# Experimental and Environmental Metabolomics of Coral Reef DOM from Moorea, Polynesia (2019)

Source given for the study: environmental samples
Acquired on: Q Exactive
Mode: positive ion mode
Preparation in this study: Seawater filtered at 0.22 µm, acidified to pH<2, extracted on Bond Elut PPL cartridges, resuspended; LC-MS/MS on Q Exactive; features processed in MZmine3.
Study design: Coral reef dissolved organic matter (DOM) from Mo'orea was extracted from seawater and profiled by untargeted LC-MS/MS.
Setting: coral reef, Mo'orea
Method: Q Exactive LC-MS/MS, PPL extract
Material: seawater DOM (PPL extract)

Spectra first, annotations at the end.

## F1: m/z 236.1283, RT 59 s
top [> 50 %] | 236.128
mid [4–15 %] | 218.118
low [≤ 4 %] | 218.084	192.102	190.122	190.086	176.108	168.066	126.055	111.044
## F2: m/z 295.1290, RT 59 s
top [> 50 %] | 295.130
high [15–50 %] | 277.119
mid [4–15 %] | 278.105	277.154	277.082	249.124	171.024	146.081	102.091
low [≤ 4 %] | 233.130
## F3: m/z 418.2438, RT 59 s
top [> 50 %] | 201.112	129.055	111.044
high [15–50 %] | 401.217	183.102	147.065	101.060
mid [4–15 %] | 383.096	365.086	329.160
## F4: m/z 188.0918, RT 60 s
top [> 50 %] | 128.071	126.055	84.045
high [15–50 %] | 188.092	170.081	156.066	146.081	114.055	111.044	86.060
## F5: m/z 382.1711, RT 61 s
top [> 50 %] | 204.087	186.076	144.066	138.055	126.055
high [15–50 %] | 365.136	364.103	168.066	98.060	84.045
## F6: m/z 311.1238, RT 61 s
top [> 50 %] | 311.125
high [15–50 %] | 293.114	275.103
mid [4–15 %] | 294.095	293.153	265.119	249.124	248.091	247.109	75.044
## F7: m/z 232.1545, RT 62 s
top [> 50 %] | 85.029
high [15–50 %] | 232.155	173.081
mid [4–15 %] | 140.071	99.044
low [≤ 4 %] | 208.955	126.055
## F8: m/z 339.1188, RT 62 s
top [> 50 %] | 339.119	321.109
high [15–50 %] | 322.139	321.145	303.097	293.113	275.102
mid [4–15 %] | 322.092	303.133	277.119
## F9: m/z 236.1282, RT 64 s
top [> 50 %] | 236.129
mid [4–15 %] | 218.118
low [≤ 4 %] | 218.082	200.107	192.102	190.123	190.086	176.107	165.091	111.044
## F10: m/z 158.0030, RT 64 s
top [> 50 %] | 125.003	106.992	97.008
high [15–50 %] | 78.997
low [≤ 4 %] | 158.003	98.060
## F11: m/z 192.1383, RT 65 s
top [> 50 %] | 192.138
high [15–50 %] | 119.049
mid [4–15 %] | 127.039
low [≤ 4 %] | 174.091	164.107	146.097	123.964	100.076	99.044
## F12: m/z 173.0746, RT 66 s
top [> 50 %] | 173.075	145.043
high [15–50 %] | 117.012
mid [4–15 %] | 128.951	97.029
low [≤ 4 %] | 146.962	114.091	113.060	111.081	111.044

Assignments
F1 (236.1283): Main product ions: 218.118 C13H16NO2+, 190.122 C12H16NO+, 190.086 C11H12NO2+, 176.108 C11H14NO+, 126.055 C6H8NO2+, 111.044 C6H7O2+. The ion is C13H18NO3+. (p = 1.00)
F2 (295.1290): Fragment formulas: 277.119 C14H17N2O4+, 102.091 C5H12NO+. The ion is C14H19N2O5+. (p = 1.00)
F3 (418.2438): Main product ions: 401.217 C20H33O8+, 201.112 C10H17O4+, 183.102 C10H15O3+, 147.065 C6H11O4+, 129.055 C6H9O3+, 111.044 C6H7O2+. The ion is C20H36NO8+. (p = 1.00)
F4 (188.0918): The ion is C8H14NO4+. Likely class: Organooxygen compounds. (p = 1.00)
F5 (382.1711): Likely formula C15H27NO10 ([M+H]+, ion C15H28NO10+).
F6 (311.1238): Likely formula C14H18N2O6 ([M+H]+, ion C14H19N2O6+).
F7 (232.1545): Main product ions: 173.081 C8H13O4+, 99.044 C5H7O2+, 85.029 C4H5O2+. acylcarnitine; CAR 4:0; C11H21NO4; [M+H]+.
F8 (339.1188): Peaks explained: 321.109 C15H17N2O6+, 303.097 C15H15N2O5+, 293.113 C14H17N2O5+. The ion is C15H19N2O7+. (p = 0.95)
F9 (236.1282): Likely formula C13H17NO3 ([M+H]+, ion C13H18NO3+).
F10 (158.0030): No confident match or formula.
F11 (192.1383): The ion is C12H18NO+.
F12 (173.0746): Likely formula C7H12N2OS ([M+H]+, ion C7H13N2OS+).
